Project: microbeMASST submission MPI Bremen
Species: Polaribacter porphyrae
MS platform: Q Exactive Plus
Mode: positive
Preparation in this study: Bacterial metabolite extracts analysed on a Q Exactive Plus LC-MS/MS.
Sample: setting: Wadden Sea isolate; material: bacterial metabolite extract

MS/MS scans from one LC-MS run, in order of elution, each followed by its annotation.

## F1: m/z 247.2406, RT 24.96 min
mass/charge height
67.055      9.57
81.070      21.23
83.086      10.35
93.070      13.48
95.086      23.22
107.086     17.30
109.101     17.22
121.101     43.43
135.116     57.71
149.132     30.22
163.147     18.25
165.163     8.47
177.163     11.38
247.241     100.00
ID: Composition C18H31+; not identified further. (p = 1.00).
Fragment ions: 247.241 C18H31+ precursor; 177.163 C13H21+ (loss of C5H10); 165.163 C12H21+ (loss of C6H10); 163.147 C12H19+ (loss of C6H12); 149.132 C11H17+ (loss of C7H14); 135.116 C10H15+; 121.101 C9H13+; 109.101 C8H13+; 107.086 C8H11+; 95.086 C7H11+; 93.070 C7H9+; 83.086 C6H11+; 81.070 C6H9+; 67.055 C5H7+

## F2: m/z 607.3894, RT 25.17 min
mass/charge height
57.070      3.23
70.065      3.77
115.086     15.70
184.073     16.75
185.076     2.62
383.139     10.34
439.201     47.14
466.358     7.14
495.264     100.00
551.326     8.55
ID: Unknown.

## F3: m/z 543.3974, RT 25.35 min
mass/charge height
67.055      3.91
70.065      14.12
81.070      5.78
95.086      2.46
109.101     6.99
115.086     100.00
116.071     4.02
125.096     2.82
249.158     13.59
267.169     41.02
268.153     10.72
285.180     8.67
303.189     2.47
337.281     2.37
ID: Composition C29H55N2O7+; not identified further. Class: Carboxylic acids and derivatives. (p = 0.97).
Fragment ions: 285.180 C14H25N2O4+; 268.153 C14H22NO4+; 267.169 C14H23N2O3+; 249.158 C14H21N2O2+; 116.071 C5H10NO2+; 115.086 C5H11N2O+; 109.101 C8H13+; 81.070 C6H9+; 70.065 C4H8N+

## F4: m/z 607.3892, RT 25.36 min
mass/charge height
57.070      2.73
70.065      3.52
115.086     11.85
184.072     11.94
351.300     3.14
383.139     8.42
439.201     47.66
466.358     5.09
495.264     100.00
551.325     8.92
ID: No annotation.

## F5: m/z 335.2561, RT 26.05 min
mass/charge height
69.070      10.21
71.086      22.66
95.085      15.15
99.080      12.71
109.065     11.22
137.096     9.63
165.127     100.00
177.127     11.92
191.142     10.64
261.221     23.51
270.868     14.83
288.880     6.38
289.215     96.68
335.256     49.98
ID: Composition C21H35O3+; not identified further. (p = 0.98).
Fragment ions: 335.256 C21H35O3+ precursor; 289.215 C19H29O2+ (loss of C2H6O); 261.221 C18H29O+ (loss of C3H6O2); 191.142 C13H19O+; 177.127 C12H17O+; 165.127 C11H17O+; 137.096 C9H13O+; 109.065 C7H9O+; 99.080 C6H11O+; 95.085 C7H11+; 71.086 C5H11+; 69.070 C5H9+

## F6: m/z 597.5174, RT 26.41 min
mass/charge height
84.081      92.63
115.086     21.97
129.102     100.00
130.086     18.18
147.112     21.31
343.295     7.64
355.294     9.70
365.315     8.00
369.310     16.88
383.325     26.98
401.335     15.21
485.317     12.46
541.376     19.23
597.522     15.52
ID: Ion C35H69N2O5+, likely [M+H]+ of C35H68N2O5; structure open. Class: Carboxylic acids and derivatives. (p = 0.98).
Fragment ions: 597.522 C35H69N2O5+ precursor; 383.325 C22H43N2O3+; 369.310 C21H41N2O3+; 365.315 C22H41N2O2+; 355.294 C20H39N2O3+; 343.295 C19H39N2O3+; 147.112 C6H15N2O2+; 130.086 C6H12NO2+; 129.102 C6H13N2O+; 115.086 C5H11N2O+; 84.081 C5H10N+

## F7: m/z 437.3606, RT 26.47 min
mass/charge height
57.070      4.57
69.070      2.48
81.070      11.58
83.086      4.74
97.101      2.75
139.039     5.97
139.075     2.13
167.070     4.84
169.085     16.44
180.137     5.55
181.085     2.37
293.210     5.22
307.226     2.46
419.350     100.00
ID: Ion C27H49O4+, likely [M+H]+ of C27H48O4; structure open. Class: Fatty Acyls. (p = 0.98).
Fragment ions: 419.350 C27H47O3+ (loss of H2O); 293.210 C18H29O3+; 169.085 C9H13O3+; 167.070 C9H11O3+; 139.039 C7H7O3+; 83.086 C6H11+; 81.070 C6H9+; 57.070 C4H9+

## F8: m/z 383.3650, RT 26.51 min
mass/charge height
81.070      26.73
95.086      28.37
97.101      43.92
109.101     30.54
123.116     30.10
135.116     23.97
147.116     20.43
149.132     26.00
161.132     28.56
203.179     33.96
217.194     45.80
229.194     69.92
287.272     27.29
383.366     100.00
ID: Level 4: C28H47+.
Fragment ions: 383.366 C28H47+ precursor; 287.272 C21H35+ (loss of C7H12); 229.194 C17H25+; 217.194 C16H25+; 203.179 C15H23+; 161.132 C12H17+; 149.132 C11H17+; 147.116 C11H15+; 135.116 C10H15+; 123.116 C9H15+; 109.101 C8H13+; 97.101 C7H13+; 95.086 C7H11+; 81.070 C6H9+

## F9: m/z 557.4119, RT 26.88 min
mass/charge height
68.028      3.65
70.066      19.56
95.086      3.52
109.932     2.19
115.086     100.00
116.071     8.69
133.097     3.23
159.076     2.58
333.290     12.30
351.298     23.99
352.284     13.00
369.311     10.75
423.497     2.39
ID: Ion C30H57N2O7+, likely [M+H]+ of C30H56N2O7; structure open. Class: Carboxylic acids and derivatives. (p = 0.99).
Fragment ions: 369.311 C21H41N2O3+; 352.284 C21H38NO3+; 333.290 C21H37N2O+; 116.071 C5H10NO2+; 115.086 C5H11N2O+; 70.066 C4H8N+

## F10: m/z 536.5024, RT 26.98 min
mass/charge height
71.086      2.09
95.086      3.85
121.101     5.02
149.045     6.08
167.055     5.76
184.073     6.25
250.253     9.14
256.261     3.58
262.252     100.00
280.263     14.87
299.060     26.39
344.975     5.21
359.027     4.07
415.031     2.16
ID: Ion C34H66NO3+, likely [M+H]+ of C34H65NO3; structure open. (p = 0.95).
Fragment ions: 280.263 C18H34NO+; 262.252 C18H32N+; 250.253 C17H32N+; 121.101 C9H13+
